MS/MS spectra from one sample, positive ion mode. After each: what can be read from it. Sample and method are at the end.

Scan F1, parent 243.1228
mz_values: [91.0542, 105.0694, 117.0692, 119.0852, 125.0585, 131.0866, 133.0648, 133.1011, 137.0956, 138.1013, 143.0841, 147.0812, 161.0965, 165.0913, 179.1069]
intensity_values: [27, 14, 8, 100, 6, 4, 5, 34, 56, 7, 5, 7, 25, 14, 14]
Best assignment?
Likely formula C12H18O5 ([M+H]+, ion C12H19O5+). Estimated probability 0.96. tR 3.1 min.

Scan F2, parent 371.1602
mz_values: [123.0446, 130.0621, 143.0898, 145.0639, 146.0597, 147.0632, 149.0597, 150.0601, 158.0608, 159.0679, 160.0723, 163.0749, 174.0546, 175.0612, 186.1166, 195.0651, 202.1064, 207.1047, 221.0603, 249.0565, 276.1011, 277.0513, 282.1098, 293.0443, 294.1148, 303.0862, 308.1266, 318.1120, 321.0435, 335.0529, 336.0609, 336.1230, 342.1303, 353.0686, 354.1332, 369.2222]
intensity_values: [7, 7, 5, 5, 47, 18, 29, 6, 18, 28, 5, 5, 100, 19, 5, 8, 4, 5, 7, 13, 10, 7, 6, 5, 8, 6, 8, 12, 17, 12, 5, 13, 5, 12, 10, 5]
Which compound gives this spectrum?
Peaks explained: 174.0546 C10H8NO2+, 158.0608 C10H8NO+, 149.0597 C9H9O2+, 146.0597 C9H8NO+. Ion formula C20H23N2O5+; adduct and structure open. Estimated probability 0.90. tR 3.2 min.

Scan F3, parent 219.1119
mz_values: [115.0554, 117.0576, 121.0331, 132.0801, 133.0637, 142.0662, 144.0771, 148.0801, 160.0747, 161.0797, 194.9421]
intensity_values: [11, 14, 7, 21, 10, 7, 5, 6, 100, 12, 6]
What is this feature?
Peaks explained: 160.0747 C10H10NO+, 132.0801 C9H10N+. Neutral formula C12H14N2O2 ([M+H]+); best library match N-Acetylserotonin, SMILES CC(O)=NCCc1c[nH]c2ccc(O)cc12. Compound class: Organoheterocyclic compounds / Indoles and derivatives. tR 2.3 min.

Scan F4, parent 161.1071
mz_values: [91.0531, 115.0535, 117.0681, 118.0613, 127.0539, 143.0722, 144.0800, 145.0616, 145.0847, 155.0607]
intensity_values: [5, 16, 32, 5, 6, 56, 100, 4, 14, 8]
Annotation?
Main product ions: 144.0800 C10H10N+, 115.0535 C9H7+. Ion formula C10H13N2+; adduct and structure open. Estimated probability 1.00. tR 1.4 min.

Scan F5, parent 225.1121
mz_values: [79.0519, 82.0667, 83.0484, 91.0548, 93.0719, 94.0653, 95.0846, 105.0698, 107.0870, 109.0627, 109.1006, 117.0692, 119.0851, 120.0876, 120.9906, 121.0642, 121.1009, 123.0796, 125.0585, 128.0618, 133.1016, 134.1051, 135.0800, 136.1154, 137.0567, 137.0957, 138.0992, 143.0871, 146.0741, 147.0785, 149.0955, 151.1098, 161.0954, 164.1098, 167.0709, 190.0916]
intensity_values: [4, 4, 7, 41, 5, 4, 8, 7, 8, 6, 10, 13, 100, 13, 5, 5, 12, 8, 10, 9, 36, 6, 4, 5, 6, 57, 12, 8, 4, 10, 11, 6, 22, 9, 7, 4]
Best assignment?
Main product ions: 137.0957 C9H13O+, 119.0851 C9H11+. Ion formula C12H17O4+; adduct and structure open. Estimated probability 1.00. tR 3.1 min.

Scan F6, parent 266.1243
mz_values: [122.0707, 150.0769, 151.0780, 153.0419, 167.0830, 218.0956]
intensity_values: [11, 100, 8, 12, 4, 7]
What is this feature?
Main product ions: 150.0769 C6H8N5+, 122.0707 C6H8N3+. Likely formula C11H15N5O3 ([M+H]+, ion C11H16N5O3+). Likely class: Purine nucleosides. Estimated probability 0.94. tR 0.7 min.

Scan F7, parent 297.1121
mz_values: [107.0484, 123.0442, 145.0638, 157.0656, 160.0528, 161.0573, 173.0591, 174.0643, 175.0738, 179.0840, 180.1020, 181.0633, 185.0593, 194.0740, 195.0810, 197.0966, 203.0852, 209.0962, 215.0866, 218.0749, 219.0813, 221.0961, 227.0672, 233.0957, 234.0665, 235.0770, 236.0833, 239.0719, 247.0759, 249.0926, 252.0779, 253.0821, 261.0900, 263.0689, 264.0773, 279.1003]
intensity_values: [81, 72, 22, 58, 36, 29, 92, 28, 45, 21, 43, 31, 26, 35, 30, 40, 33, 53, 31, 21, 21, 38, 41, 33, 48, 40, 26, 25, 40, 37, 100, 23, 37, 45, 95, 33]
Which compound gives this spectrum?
Peaks explained: 263.0689 C17H11O3+, 209.0962 C15H13O+, 197.0966 C14H13O+, 173.0591 C11H9O2+, 123.0442 C7H7O2+, 107.0484 C7H7O+. Ion formula C18H17O4+; adduct and structure open. Estimated probability 0.98. tR 2.8 min.

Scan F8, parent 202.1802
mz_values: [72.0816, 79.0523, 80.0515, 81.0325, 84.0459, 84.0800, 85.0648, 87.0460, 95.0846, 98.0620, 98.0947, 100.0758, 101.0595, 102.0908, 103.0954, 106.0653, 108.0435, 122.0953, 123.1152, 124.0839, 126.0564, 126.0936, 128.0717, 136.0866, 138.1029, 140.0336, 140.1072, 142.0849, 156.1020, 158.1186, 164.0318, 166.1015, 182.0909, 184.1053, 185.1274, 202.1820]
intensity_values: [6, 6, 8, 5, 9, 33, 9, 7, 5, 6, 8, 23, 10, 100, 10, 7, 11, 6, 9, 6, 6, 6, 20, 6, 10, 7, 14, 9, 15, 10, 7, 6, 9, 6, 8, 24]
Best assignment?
Peaks explained: 102.0908 C5H12NO+, 100.0758 C5H10NO+, 84.0800 C5H10N+. Ion formula C11H24NO2+; adduct and structure open. Estimated probability 0.99. tR 0.4 min.
Possible structures for C11H23NO2 [M+H]+ (probability): 10% 4-Hydroxy-1-(2-hydroxyethyl)-2,2,6,6-tetramethylpiperidine, CC1(C)CC(O)CC(C)(C)N1CCO; 90% none of these

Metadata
Sample origin: Ceratotherium simum simum
Mass spectrometer: maXis
Preparation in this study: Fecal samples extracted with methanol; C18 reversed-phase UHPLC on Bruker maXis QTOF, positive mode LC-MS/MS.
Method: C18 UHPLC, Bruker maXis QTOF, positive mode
Extract: methanol
Material: feces
Study: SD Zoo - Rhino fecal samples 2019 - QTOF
